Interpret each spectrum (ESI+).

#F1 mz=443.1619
159.0590 5 C6H11N2OS+
183.0420 4
183.1496 3
184.0971 4 C9H14NO3+
184.1529 2
211.1446 2
243.1166 5 C11H19N2O2S+
261.1272 33 C11H21N2O3S+
262.1306 3
345.1849 100 C16H29N2O4S+ (loss of H3PO4)
346.1882 12
359.1041 8 C11H24N2O7PS+ (loss of C5H8O)
Identity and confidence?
C16H32N2O8PS+; most likely C16H31N2O8PS as [M+H]+. No structure assigned. It comes off at 203 s.
Chance of each structure for C16H31N2O8PS [M+H]+: CCCCC(=O)SCCNC(=O)CCNC(=O)C(O)C(C)(C)COP(=O)(O)O (in silico) (0.13); CC(C)CC(=O)SCCNC(=O)CCNC(=O)C(O)C(C)(C)COP(=O)(O)O (in silico) (0.06); none of these (0.81)

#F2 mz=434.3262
119.0493 4
136.0758 86 C8H10NO+
137.0598 7 C8H9O2+
137.0792 4
147.0442 3
179.0704 53 C10H11O3+
180.0737 3
196.0969 100 C10H14NO3+
197.1004 7
374.3053 3
What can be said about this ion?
C26H44NO4+; most likely C26H43NO4 as [M+H]+. No structure assigned. It comes off at 497 s.
Chance of each structure for C26H43NO4 [M+H]+: CCCCCCCCCCCCCCCC(=O)NC(Cc1ccc(O)cc1)C(=O)OC (in silico) (0.20); none of these (0.80)

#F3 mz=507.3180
120.0809 6
134.0966 100 C9H12N+
135.0998 6
159.0919 2
187.1443 8 C9H19N2O2+
190.1228 3
215.1394 10 C10H19N2O3+
229.1189 3
235.1445 23 C13H19N2O2+
245.1288 30 C14H17N2O2+
245.1862 11 C12H25N2O3+
246.1319 3
263.1394 27 C14H19N2O3+
264.1428 4
358.2130 14 C20H28N3O3+
376.2234 6 C20H30N3O4+
507.3182 3 C26H43N4O6+ (precursor)
Best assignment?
C26H43N4O6+; most likely C26H42N4O6 as [M+H]+. No structure assigned. It comes off at 223 s.

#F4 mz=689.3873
120.0810 29
183.1494 100 C10H19N2O+
184.1527 8
201.0871 12 C8H13N2O4+
211.1444 79 C11H19N2O2+
243.1347 7
279.1706 27 C15H23N2O3+
314.1713 10 C14H24N3O5+
330.1450 7 C17H20N3O4+
340.1871 71 C16H26N3O5+
341.1904 7
348.1556 11 C17H22N3O5+
383.2299 9 C18H31N4O5+
411.2243 88 C19H31N4O6+
412.2280 11
530.2980 23 C27H40N5O6+
558.2927 17 C28H40N5O7+
689.3903 11 C34H53N6O9+ (precursor)
Identity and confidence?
C34H53N6O9+; most likely C34H52N6O9 as [M+H]+. No structure assigned. It comes off at 225 s.

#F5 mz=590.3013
116.0707 9 C5H10NO2+
120.0808 6
129.1024 2
155.1181 3
203.1214 8 C9H19N2OS+
213.0875 5 C9H13N2O4+
213.1236 100 C10H17N2O3+
214.1271 7
217.1339 7 C13H17N2O+
231.1164 12
245.1287 11 C14H17N2O2+
326.1711 5 C15H24N3O5+
360.1922 7
Identity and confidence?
C29H44N5O6S+; most likely C29H43N5O6S as [M+H]+. No structure assigned. It comes off at 210 s.
Chance of each structure for C29H43N5O6S [M+H]+: CSCCC(NC(=O)C(N)C(C)C)C(=O)NC(Cc1ccccc1)C(=O)N1CCCC1C(=O)N1CCCC1C(=O)O (in silico) (0.20); none of these (0.80)

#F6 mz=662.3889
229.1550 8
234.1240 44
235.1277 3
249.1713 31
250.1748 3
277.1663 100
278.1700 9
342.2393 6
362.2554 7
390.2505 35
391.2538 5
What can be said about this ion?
No confident match or formula. It comes off at 232 s.

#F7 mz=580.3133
120.0809 8
141.1023 7 C7H13N2O+
166.0864 4 C9H12NO2+
169.0973 12 C8H13N2O2+
219.1495 13 C13H19N2O+
247.1443 19 C14H19N2O2+
263.1393 100 C14H19N2O3+
264.1430 8
318.1816 2
334.1764 17 C17H24N3O4+
335.1798 2
What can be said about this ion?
C31H42N5O6+; most likely C31H41N5O6 as [M+H]+. No structure assigned. Likely class: Polypeptides. It comes off at 213 s.
Chance of each structure for C31H41N5O6 [M+H]+: CC(NC(=O)C(NC(=O)C(N)Cc1ccccc1)C(C)C)C(=O)N1CCCC1C(=O)NC(Cc1ccccc1)C(=O)O (in silico) (0.21); none of these (0.79)

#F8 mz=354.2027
120.0809 12
123.0553 3
125.0711 7 C6H9N2O+
132.1020 3
177.1024 17 C10H13N2O+
191.1180 25 C11H15N2O+
195.1130 6 C10H15N2O2+
209.1288 3
219.1132 14 C12H15N2O2+
223.1080 100 C11H15N2O3+
224.1115 6
237.1236 62 C12H17N2O3+
238.1269 6
255.1340 6 C12H19N2O4+ (loss of C5H9NO)
308.1971 14 C16H26N3O3+ (loss of CH2O2)
336.1921 20 C17H26N3O4+ (loss of H2O)
What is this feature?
C17H28N3O5+; most likely C17H27N3O5 as [M+H]+. No structure assigned. It comes off at 209 s.

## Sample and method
Source: Albidiferax sp. OV413
Mass spectrometer: Q Exactive
Preparation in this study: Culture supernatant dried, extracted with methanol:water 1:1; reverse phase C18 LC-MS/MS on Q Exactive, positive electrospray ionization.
Run details: strain: Albidiferax sp. OV413; material: culture supernatant; medium: R2A; method: C18 reverse phase, positive mode, Q Exactive; extract: methanol-water (1:1)
Dataset: Populus trees 153 microbial isolates
